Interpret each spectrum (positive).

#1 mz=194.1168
very strong (above 50% of base peak)	135.044 [C8H7O2+]
strong (20-50%)	194.118 [C11H16NO2+ (precursor)]
medium (5-20%)	107.048
weak (below 5%)	96.086
Ion formula C11H16NO2+; adduct and structure open.

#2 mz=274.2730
very strong (above 50% of base peak)	274.274 [C16H36NO2+ (precursor)]
strong (20-50%)	256.263 [C16H34NO+]
medium (5-20%)	57.071 [C4H9+] 67.055 [C5H7+] 78.982 256.926
weak (below 5%)	44.050 [C2H6N+] 57.087 256.958 257.140
Ion formula C16H36NO2+; adduct and structure open.

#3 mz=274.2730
very strong (above 50% of base peak)	274.273 [C16H36NO2+ (precursor)]
strong (20-50%)	106.086 [C4H12NO2+]
medium (5-20%)	71.086 [C5H11+]
weak (below 5%)	42.035 43.056 70.063 147.054 230.240 256.260
Ion formula C16H36NO2+; adduct and structure open.
Ranked candidates: Palmitic acid, CCCCCCCCCCCCCCCC(=O)O as [M+NH4]+ 30% | Lauryldiethanolamine, CCCCCCCCCCCCN(CCO)CCO as [M+H]+ 11% | Methyl pentadecanoate, CCCCCCCCCCCCCCC(=O)OC as [M+NH4]+ 5% | none of these 54%

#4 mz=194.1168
very strong (above 50% of base peak)	135.044 [C8H7O2+]
medium (5-20%)	77.041 107.049 [C7H7O+] 135.026
Ion formula C11H16NO2+; adduct and structure open.

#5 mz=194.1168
very strong (above 50% of base peak)	58.065 [C3H8N+] 135.043 [C8H7O2+]
strong (20-50%)	86.090 176.103
medium (5-20%)	77.035
Likely formula C11H15NO2 ([M+H]+, ion C11H16NO2+).

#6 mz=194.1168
very strong (above 50% of base peak)	135.043 [C8H7O2+]
strong (20-50%)	58.067 166.158
medium (5-20%)	122.094 194.119 [C11H16NO2+ (precursor)]
weak (below 5%)	120.052 122.125 166.214
Ion formula C11H16NO2+; adduct and structure open.

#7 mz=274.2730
very strong (above 50% of base peak)	274.273 [C16H36NO2+ (precursor)]
strong (20-50%)	106.086 [C4H12NO2+]
medium (5-20%)	43.054 [C3H7+] 57.068 256.263 [C16H34NO+]
weak (below 5%)	106.125
Likely formula C16H35NO2 ([M+H]+, ion C16H36NO2+).
Ranked candidates: Lauryldiethanolamine, CCCCCCCCCCCCN(CCO)CCO as [M+H]+ 36% | Palmitic acid, CCCCCCCCCCCCCCCC(=O)O as [M+NH4]+ 3% | none of these 61%

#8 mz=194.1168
very strong (above 50% of base peak)	135.044 [C8H7O2+]
strong (20-50%)	58.064 [C3H8N+]
medium (5-20%)	134.890 152.901
weak (below 5%)	97.065 134.046
Likely formula C11H15NO2 ([M+H]+, ion C11H16NO2+).
Ranked candidates for C11H15NO2 [M+H]+: 1,3-Benzodioxolylbutanamine, CCC(N)Cc1ccc2c(c1)OCO2 9% | CNC(C)Cc1cccc(C(=O)O)c1 (in silico) 5% | 3-[[ethyl(methyl)amino]methyl]benzoic acid, CCN(C)Cc1cccc(C(=O)O)c1 5% | none of these 81%

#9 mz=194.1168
very strong (above 50% of base peak)	135.044 [C8H7O2+]
strong (20-50%)	45.034 [C2H5O+] 58.065 [C3H8N+] 107.048 [C7H7O+]
weak (below 5%)	59.077 194.121
Likely formula C11H15NO2 ([M+H]+, ion C11H16NO2+).
Ranked candidates for C11H15NO2 [M+H]+: Butyl 4-aminobenzoate, CCCCOC(=O)c1ccc(N)cc1 30% | pentyl pyridine-4-carboxylate, CCCCCOC(=O)c1ccncc1 5% | none of these 65%

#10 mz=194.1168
very strong (above 50% of base peak)	58.066 [C3H8N+] 107.048 [C7H7O+] 135.041
strong (20-50%)	194.117 [C11H16NO2+ (precursor)]
medium (5-20%)	71.047 135.113
Likely formula C11H15NO2 ([M+H]+, ion C11H16NO2+).
Ranked candidates for C11H15NO2 [M+H]+: Butyl 4-aminobenzoate, CCCCOC(=O)c1ccc(N)cc1 30% | pentyl pyridine-4-carboxylate, CCCCCOC(=O)c1ccncc1 9% | none of these 61%

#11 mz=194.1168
very strong (above 50% of base peak)	58.066 [C3H8N+] 135.044 [C8H7O2+]
strong (20-50%)	59.073 79.053 107.046 122.906 194.115
medium (5-20%)	69.044
weak (below 5%)	79.080 107.098
Ion formula C11H16NO2+; adduct and structure open.
Ranked candidates for C11H16NO2 [M]+: (4-carboxyphenyl)methyl-trimethylazanium, C[N+](C)(C)Cc1ccc(C(=O)O)cc1 24% | C[N+](C)(C)CC(=O)c1ccc(O)cc1 (in silico) 5% | none of these 71%

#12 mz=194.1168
very strong (above 50% of base peak)	135.043 [C8H7O2+]
strong (20-50%)	107.050 [C7H7O+]
medium (5-20%)	194.116 [C11H16NO2+ (precursor)]
weak (below 5%)	58.063 107.082 107.094
Ion formula C11H16NO2+; adduct and structure open.

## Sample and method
Sample origin: Homo sapiens
Instrument: 6545 Q-TOF LC/MS
Title: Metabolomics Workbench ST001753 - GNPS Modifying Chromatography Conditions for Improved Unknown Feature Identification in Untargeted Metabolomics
